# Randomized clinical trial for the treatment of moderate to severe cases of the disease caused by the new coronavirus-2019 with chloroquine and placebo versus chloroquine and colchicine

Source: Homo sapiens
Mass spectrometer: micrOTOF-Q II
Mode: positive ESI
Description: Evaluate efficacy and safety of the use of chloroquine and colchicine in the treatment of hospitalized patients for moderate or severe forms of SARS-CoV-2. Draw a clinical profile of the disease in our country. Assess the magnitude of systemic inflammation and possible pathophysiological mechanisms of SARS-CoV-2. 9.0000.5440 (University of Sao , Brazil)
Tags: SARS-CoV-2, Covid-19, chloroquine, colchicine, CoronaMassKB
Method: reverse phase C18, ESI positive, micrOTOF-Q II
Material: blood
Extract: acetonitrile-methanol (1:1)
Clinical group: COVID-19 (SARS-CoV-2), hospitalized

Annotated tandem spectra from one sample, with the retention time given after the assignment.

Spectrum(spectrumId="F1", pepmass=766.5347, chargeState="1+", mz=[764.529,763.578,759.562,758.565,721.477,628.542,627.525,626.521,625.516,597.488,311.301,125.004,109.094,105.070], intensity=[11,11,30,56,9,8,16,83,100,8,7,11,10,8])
[M+H]+ of PE 38:5, C43H76NO8P (rule-based lipid annotation). It comes off at 24.4 min.
Peak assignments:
  105.070 = C8H9+
  626.521 = C37H73NO4P+ (loss of C6H4O4)
  721.477 = C41H70O8P+ (loss of C2H7N)

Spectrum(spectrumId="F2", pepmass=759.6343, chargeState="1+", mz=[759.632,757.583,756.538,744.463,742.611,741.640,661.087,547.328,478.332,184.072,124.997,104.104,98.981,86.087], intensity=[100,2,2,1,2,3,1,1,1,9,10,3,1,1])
SM 38:1;O2, C43H87N2O6P, [M+H]+; sphingomyelin by its class-specific fragments. It comes off at 21.9 min.
Peak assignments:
  124.997 = C4HN2O3+
  184.072 = C5H15NO4P+
  478.332 = C24H49NO6P+
  742.611 = C43H85NO6P+ (loss of NH3)
  759.632 = precursor

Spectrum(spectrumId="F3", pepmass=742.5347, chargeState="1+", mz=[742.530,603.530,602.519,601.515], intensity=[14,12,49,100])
phosphatidylethanolamine; PE 36:3; C41H76NO8P; [M+H]+. Sum composition; the individual chains are not resolved. It comes off at 24.0 min.
Peak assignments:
  601.515 = C39H69O4+ (loss of C2H8NO4P)
  742.530 = precursor

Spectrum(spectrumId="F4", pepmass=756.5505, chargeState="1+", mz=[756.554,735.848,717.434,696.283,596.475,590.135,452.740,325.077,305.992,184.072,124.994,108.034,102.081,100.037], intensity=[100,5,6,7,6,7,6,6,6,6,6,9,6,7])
Fragments are those of a phosphatidylcholine. Mass fits PC 34:3, C42H78NO8P, as [M+H]+. It comes off at 17.0 min.
Peak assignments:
  184.072 = C5H15NO4P+
  596.475 = C35H67NO4P+ (loss of C7H12O4)
  756.554 = precursor

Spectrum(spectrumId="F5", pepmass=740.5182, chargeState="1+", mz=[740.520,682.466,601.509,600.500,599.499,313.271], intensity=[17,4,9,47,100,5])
Fragments are those of a phosphatidylethanolamine. Mass fits PE 36:4, C41H74NO8P, as [M+H]+. It comes off at 22.4 min.
Peak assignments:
  313.271 = C19H37O3+
  599.499 = C39H67O4+ (loss of C2H8NO4P)
  740.520 = precursor

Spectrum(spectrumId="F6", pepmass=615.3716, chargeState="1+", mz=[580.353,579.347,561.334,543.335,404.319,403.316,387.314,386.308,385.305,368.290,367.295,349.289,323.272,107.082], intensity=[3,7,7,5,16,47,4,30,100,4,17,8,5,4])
C32H55O11+; most likely C32H54O11 as [M+H]+. No structure assigned. Likely class: Steroids and steroid derivatives. Confidence 0.90. It comes off at 10.1 min.
Peak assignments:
  323.272 = C24H35+
  385.305 = C26H41O2+
  403.316 = C26H43O3+
  543.335 = C32H47O7+ (loss of H8O4)
  561.334 = C32H49O8+ (loss of 3 H2O)
  579.347 = C32H51O9+ (loss of 2 H2O)

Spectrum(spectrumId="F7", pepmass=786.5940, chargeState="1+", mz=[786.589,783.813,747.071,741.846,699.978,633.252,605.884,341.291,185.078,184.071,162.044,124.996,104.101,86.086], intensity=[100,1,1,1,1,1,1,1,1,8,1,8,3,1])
Level 3: PC 36:2 | C44H84NO8P | [M+H]+. It comes off at 16.2 min.

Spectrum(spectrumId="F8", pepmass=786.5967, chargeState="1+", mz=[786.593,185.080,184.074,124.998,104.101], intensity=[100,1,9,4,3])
The ion is C44H85NO8P+. Confidence 1.00. It comes off at 17.4 min.
Peak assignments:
  124.998 = C2H6O4P+
  786.593 = precursor

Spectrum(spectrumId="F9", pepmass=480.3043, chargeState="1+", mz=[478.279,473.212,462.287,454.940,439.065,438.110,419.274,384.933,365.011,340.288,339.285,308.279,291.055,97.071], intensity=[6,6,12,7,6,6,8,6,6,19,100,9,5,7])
LPE 18:1, C23H46NO7P, [M+H]+; lysophosphatidylethanolamine by its class-specific fragments. The chain is known only by its carbons and double bonds. It comes off at 15.4 min.
Peak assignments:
  339.285 = C21H39O3+ (loss of C2H8NO4P)

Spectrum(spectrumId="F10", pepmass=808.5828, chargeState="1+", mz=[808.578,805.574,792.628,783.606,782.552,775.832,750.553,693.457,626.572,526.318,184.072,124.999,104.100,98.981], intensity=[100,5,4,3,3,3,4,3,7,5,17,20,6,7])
Fragments are those of a phosphatidylcholine. Mass fits PC 38:5, C46H82NO8P, as [M+H]+. Sum composition; the individual chains are not resolved. It comes off at 23.0 min.
Peak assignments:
  124.999 = C2H6O4P+
  184.072 = C5H15NO4P+
  808.578 = precursor

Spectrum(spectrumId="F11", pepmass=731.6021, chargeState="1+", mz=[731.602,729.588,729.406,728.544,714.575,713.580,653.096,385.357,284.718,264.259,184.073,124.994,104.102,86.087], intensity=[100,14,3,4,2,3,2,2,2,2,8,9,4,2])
Lipid: SM 36:1;O2 (C41H83N2O6P, [M+H]+). It comes off at 25.0 min.
Peak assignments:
  184.073 = C5H15NO4P+
  714.575 = C41H81NO6P+ (loss of NH3)
  731.602 = precursor

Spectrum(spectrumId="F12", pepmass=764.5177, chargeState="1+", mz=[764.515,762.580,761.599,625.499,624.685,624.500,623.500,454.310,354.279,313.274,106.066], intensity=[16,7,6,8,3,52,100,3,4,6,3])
phosphatidylethanolamine; PE 38:6; C43H74NO8P; [M+H]+. It comes off at 20.9 min.
Peak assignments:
  313.274 = C19H37O3+
  764.515 = precursor

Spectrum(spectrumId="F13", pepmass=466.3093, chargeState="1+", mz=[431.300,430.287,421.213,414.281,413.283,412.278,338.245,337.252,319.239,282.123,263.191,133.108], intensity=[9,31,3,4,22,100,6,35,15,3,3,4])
The ion is C26H44NO6+. Confidence 1.00. It comes off at 10.0 min.
Peak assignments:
  319.239 = C24H31+ (loss of C2H13NO6)
  337.252 = C24H33O+ (loss of C2H11NO5)
  338.245 = C23H32NO+ (loss of C3H12O5)

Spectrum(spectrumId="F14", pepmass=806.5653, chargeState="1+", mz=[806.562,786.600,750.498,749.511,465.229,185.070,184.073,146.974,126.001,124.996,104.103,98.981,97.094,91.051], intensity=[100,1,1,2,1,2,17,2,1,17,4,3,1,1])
Level 3: PC 38:6 | C46H80NO8P | [M+H]+. It comes off at 20.7 min.
Peak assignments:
  184.073 = C5H15NO4P+
  749.511 = C43H74O8P+ (loss of C3H7N)
  750.498 = C42H73NO8P+ (loss of C4H8)
  806.562 = precursor

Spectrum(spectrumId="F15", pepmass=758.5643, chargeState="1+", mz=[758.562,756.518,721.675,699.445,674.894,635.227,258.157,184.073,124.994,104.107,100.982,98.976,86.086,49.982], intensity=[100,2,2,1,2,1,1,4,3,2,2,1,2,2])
phosphatidylcholine; PC 34:2; C42H80NO8P; [M+H]+. It comes off at 25.9 min.
Peak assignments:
  104.107 = C5H14NO+
  184.073 = C5H15NO4P+
  758.562 = precursor

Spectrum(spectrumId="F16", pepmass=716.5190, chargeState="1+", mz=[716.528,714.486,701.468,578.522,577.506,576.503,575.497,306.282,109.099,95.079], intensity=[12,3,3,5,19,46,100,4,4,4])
phosphatidylethanolamine; PE 34:2; C39H74NO8P; [M+H]+. Sum composition; the individual chains are not resolved. It comes off at 23.5 min.

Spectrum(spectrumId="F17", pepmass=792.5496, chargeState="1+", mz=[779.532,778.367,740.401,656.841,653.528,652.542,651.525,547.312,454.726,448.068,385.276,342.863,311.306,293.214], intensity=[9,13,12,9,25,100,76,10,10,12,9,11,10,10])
[M+H]+ of PE 40:6, C45H78NO8P (rule-based lipid annotation). Sum composition; the individual chains are not resolved. It comes off at 18.9 min.

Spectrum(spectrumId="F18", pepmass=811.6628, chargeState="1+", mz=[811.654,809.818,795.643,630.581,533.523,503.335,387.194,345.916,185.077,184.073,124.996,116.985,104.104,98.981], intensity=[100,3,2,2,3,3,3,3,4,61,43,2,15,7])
[M+H]+ of SM 42:3;O2, C47H91N2O6P (rule-based lipid annotation). Sum composition; the individual chains are not resolved. It comes off at 18.7 min.
Peak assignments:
  124.996 = C4HN2O3+

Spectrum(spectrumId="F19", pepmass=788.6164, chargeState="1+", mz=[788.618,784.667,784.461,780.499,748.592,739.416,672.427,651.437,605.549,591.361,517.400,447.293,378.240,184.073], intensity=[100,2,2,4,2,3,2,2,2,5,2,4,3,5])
phosphatidylcholine; PC 36:1; C44H86NO8P; [M+H]+. Sum composition; the individual chains are not resolved. It comes off at 25.4 min.
Peak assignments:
  184.073 = C5H15NO4P+
  517.400 = C29H58O5P+
  605.549 = C39H73O4+ (loss of C5H14NO4P)
  788.618 = precursor

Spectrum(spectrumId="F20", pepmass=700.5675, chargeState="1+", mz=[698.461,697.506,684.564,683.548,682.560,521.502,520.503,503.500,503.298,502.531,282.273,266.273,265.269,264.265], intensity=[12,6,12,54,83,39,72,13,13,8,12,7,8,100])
HexCer 18:1;O2/16:0, C40H77NO8, [M+H]+; hexosylceramide by its class-specific fragments. It comes off at 24.9 min.
Peak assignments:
  264.265 = C18H34N+
  502.531 = C35H68N+ (loss of C5H10O8)
  520.503 = C34H66NO2+ (loss of C6H12O6)
  521.502 = C38H65+ (loss of C2H13NO8)
  682.560 = C40H76NO7+ (loss of H2O)
  683.548 = C40H75O8+ (loss of NH3)

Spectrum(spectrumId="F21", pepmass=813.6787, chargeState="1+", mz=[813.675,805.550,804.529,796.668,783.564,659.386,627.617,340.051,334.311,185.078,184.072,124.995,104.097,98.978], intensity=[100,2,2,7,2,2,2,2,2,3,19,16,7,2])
SM 42:2;O2, C47H93N2O6P, [M+H]+; sphingomyelin by its class-specific fragments. It comes off at 22.6 min.
Peak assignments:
  184.072 = C5H15NO4P+
  334.311 = C22H40NO+
  813.675 = precursor

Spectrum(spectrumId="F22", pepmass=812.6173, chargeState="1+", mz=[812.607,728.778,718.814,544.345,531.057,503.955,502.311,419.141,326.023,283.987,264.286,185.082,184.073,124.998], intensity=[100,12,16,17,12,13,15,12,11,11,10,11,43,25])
Level 3: PC 38:3 | C46H86NO8P | [M+H]+. It comes off at 15.9 min.
Peak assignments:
  124.998 = C2H6O4P+
  185.082 = C9H13O4+
  812.607 = precursor
